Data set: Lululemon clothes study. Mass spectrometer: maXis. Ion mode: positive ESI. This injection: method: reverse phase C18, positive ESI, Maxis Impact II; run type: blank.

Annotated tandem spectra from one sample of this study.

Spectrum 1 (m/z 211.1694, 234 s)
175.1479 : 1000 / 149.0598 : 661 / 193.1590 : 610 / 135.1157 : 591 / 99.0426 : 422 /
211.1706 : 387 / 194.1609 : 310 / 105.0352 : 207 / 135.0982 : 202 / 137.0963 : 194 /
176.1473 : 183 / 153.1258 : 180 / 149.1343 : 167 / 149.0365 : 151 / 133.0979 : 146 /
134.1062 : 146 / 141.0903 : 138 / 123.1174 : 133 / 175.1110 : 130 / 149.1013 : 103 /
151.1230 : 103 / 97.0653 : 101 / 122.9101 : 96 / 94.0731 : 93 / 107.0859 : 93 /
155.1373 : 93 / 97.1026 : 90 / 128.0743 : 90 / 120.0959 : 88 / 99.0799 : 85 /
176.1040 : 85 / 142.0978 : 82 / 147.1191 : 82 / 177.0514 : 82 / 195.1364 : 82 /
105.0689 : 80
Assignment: The ion is C13H23O2+.
Fragment ions: 97.0653 C6H9O+ | 97.1026 C7H13+ | 99.0426 C5H7O2+ | 99.0799 C6H11O+ | 105.0689 C8H9+ | 107.0859 C8H11+ | 123.1174 C9H15+ (C4H8O2 lost) | 135.1157 C10H15+ (C3H8O2 lost) | 137.0963 C9H13O+ (C4H10O lost) | 141.0903 C8H13O2+ (C5H10 lost) | 149.1343 C11H17+ (C2H6O2 lost) | 153.1258 C10H17O+ (C3H6O lost) | 175.1479 C13H19+ (2 H2O lost) | 193.1590 C13H21O+ (H2O lost) | 195.1364 C12H19O2+ (CH4 lost) | 211.1706 C13H23O2+ (precursor)

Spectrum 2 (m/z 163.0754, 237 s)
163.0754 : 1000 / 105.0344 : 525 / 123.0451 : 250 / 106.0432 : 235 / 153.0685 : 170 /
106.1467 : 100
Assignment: The ion is C10H11O2+. Possibly formed in the source.
Fragment ions: 105.0344 C7H5O+ (C3H6O lost) | 123.0451 C7H7O2+ (C3H4 lost) | 163.0754 C10H11O2+ (precursor)

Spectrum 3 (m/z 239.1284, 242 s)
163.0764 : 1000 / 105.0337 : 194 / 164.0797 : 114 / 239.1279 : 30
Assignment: Likely formula C13H18O4 ([M+H]+, ion C13H19O4+). Likely class: Benzene and substituted derivatives.
Candidates for C13H18O4 [M+H]+, with the chance of each: 1-(2-hydroxypropoxy)propan-2-yl benzoate, CC(O)COCC(C)OC(=O)c1ccccc1: 0.30 | 3-(3-hydroxypropoxy)propyl benzoate, O=C(OCCCOCCCO)c1ccccc1: 0.12 | 2-(2-hydroxypropoxy)propyl benzoate, CC(O)COC(C)COC(=O)c1ccccc1: 0.06 | 1-(1-hydroxypropan-2-yloxy)propan-2-yl benzoate, CC(CO)OCC(C)OC(=O)c1ccccc1: 0.06 | 2-(1-hydroxypropan-2-yloxy)propyl benzoate, CC(CO)OC(C)COC(=O)c1ccccc1: 0.03 | something else: 0.43
Fragment ions: 105.0337 C7H5O+ | 163.0764 C10H11O2+ (C3H8O2 lost) | 239.1279 C13H19O4+ (precursor)

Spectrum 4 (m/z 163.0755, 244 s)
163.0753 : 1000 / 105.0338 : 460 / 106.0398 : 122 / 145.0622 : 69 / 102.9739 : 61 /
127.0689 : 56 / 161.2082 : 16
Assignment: The ion is C10H11O2+. Possibly formed in the source.
Fragment ions: 105.0338 C7H5O+ (C3H6O lost) | 163.0753 C10H11O2+ (precursor)

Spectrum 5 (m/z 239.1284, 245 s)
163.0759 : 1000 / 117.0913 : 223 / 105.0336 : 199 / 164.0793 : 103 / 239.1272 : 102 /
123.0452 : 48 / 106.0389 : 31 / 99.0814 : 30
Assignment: Likely formula C13H18O4 ([M+H]+, ion C13H19O4+). Likely class: Benzene and substituted derivatives.
Candidates for C13H18O4 [M+H]+, with the chance of each: 1-(2-hydroxypropoxy)propan-2-yl benzoate, CC(O)COCC(C)OC(=O)c1ccccc1: 0.30 | 3-(3-hydroxypropoxy)propyl benzoate, O=C(OCCCOCCCO)c1ccccc1: 0.12 | 2-(2-hydroxypropoxy)propyl benzoate, CC(O)COC(C)COC(=O)c1ccccc1: 0.06 | 1-(1-hydroxypropan-2-yloxy)propan-2-yl benzoate, CC(CO)OCC(C)OC(=O)c1ccccc1: 0.06 | 2-(1-hydroxypropan-2-yloxy)propyl benzoate, CC(CO)OC(C)COC(=O)c1ccccc1: 0.03 | something else: 0.43
Fragment ions: 105.0336 C7H5O+ | 117.0913 C6H13O2+ | 123.0452 C7H7O2+ | 163.0759 C10H11O2+ (C3H8O2 lost) | 239.1272 C13H19O4+ (precursor)

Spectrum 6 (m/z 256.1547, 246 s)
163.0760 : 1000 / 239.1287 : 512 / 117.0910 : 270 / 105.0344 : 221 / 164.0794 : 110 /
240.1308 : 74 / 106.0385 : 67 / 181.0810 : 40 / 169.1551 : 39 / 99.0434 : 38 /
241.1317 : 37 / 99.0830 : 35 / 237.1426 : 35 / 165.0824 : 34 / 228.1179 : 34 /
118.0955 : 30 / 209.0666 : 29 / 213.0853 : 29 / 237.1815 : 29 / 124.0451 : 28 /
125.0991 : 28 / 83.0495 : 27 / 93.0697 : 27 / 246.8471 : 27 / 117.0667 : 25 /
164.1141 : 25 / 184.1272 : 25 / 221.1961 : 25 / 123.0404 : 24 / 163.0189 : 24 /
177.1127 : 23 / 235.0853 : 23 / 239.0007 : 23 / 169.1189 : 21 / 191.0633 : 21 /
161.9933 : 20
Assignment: Likely formula C13H18O4 ([M+NH4]+, ion C13H22NO4+). Likely class: Benzene and substituted derivatives.
Fragment ions: 105.0344 C7H5O+ | 117.0910 C6H13O2+ | 163.0760 C10H11O2+ (C3H11NO2 lost) | 239.1287 C13H19O4+ (NH3 lost)

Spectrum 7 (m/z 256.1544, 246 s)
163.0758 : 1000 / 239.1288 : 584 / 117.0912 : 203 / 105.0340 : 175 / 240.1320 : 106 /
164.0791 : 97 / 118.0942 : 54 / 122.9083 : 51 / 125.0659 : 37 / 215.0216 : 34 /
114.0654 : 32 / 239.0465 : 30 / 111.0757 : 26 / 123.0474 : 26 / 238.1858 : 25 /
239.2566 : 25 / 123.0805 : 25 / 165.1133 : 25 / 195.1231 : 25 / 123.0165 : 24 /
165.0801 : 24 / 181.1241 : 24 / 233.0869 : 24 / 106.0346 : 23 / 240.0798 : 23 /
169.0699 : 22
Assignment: Likely formula C13H18O4 ([M+NH4]+, ion C13H22NO4+). Likely class: Benzene and substituted derivatives.
Fragment ions: 105.0340 C7H5O+ | 117.0912 C6H13O2+ | 163.0758 C10H11O2+ (C3H11NO2 lost) | 239.1288 C13H19O4+ (NH3 lost)

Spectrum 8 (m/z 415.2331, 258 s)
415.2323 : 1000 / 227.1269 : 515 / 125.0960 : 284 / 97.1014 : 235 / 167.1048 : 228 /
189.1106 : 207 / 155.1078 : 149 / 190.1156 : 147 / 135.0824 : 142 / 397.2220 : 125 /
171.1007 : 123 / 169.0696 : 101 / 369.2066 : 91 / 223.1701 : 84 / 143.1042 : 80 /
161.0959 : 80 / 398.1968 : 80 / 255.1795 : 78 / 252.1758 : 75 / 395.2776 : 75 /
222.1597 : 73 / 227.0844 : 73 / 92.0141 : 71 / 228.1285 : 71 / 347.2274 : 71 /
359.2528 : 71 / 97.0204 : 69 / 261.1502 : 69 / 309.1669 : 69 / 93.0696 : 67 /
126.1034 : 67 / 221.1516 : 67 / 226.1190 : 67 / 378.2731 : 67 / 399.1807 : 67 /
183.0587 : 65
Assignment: The ion is C21H35O8+. Possibly formed in the source.
Fragment ions: 93.0696 C7H9+ | 97.1014 C7H13+ | 125.0960 C8H13O+ | 135.0824 C9H11O+ | 155.1078 C9H15O2+ | 161.0959 C11H13O+ | 167.1048 C10H15O2+ | 169.0696 C5H13O6+ | 171.1007 C9H15O3+ | 189.1106 C9H17O4+ | 221.1516 C14H21O2+ | 223.1701 C14H23O2+ | 227.0844 C18H11+ | 227.1269 C12H19O4+ | 309.1669 C17H25O5+ | 397.2220 C21H33O7+ (H2O lost) | 415.2323 C21H35O8+ (precursor)

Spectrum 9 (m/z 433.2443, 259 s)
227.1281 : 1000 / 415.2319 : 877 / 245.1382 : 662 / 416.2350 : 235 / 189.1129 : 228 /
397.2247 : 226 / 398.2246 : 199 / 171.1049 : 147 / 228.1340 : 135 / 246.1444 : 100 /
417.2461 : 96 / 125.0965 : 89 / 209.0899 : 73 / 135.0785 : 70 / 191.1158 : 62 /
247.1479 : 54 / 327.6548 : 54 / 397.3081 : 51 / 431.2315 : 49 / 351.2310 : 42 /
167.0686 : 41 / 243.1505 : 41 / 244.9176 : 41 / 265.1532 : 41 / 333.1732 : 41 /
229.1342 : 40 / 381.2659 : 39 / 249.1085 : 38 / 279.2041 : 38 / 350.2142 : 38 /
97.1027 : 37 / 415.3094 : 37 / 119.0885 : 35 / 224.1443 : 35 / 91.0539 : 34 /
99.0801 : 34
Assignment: Ion formula probably C21H37O9+.
Fragment ions: 125.0965 C8H13O+ | 167.0686 C9H11O3+ | 189.1129 C9H17O4+ | 227.1281 C12H19O4+ | 245.1382 C12H21O5+ | 333.1732 C19H25O5+ | 397.2247 C21H33O7+ (2 H2O lost) | 415.2319 C21H35O8+ (H2O lost)

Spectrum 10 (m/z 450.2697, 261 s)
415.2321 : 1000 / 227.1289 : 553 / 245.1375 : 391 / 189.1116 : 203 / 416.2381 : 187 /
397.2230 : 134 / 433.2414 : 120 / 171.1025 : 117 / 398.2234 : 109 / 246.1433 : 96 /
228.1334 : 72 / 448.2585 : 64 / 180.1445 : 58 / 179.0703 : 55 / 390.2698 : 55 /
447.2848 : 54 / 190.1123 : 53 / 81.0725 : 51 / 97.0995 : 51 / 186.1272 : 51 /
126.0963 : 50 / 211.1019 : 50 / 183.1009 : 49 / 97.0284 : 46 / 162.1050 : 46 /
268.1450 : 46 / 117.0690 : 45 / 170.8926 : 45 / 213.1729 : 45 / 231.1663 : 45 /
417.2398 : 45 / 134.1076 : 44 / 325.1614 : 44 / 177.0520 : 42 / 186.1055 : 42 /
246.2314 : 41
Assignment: Ion formula probably C21H40NO9+.
Fragment ions: 97.0284 C5H5O2+ | 97.0995 C7H13+ | 117.0690 C9H9+ | 171.1025 C9H15O3+ | 179.0703 C10H11O3+ | 183.1009 C10H15O3+ | 186.1272 C13H16N+ | 189.1116 C9H17O4+ | 227.1289 C12H19O4+ | 245.1375 C12H21O5+ | 397.2230 C21H33O7+ (2 H2O + NH3 lost) | 415.2321 C21H35O8+ (H2O + NH3 lost) | 433.2414 C21H37O9+ (NH3 lost)

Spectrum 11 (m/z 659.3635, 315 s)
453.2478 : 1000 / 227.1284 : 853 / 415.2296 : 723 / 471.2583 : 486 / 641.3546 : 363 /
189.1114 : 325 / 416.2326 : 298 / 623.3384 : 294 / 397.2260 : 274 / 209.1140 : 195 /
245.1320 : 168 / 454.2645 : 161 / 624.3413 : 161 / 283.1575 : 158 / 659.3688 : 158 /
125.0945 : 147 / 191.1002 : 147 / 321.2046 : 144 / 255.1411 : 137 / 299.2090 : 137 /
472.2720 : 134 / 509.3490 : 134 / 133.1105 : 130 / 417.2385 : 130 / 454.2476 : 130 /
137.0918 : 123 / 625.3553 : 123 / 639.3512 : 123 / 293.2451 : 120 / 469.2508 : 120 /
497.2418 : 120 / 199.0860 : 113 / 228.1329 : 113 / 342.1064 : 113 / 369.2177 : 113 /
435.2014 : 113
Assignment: Formula only (level 4): C40H48F2N2O4, [M+H]+.
Fragment ions: 125.0945 C8H13O+ | 137.0918 C4H13N2O3+ | 189.1114 C9H17O4+ | 209.1140 C13H15F2+ | 227.1284 C12H19O4+ | 624.3413 C40H47FNO4+ (H2FN lost) | 641.3546 C40H47F2N2O3+ (H2O lost) | 659.3688 C40H49F2N2O4+ (precursor)

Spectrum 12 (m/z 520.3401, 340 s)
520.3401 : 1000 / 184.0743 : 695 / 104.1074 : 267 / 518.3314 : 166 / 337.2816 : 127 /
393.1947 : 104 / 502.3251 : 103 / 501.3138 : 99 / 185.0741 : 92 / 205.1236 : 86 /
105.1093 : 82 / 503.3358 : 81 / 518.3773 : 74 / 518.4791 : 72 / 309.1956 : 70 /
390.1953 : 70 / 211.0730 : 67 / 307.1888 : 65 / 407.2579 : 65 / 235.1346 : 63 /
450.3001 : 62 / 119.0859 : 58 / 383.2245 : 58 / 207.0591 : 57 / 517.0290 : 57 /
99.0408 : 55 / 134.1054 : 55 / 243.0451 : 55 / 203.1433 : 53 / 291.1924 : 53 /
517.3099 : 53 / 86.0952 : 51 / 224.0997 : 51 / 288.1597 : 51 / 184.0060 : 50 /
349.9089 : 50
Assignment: [M+H]+ of LPC 18:2, C26H50NO7P (rule-based lipid annotation).
Fragment ions: 86.0952 C5H12N+ | 104.1074 C5H14NO+ | 119.0859 C9H11+ | 203.1433 C14H19O+ | 205.1236 C13H17O2+ | 235.1346 C14H19O3+ | 288.1597 C10H27NO6P+ | 407.2579 C20H40O6P+ | 450.3001 C22H45NO6P+ (C4H6O lost) | 502.3251 C26H49NO6P+ (H2O lost) | 520.3401 C26H51NO7P+ (precursor)
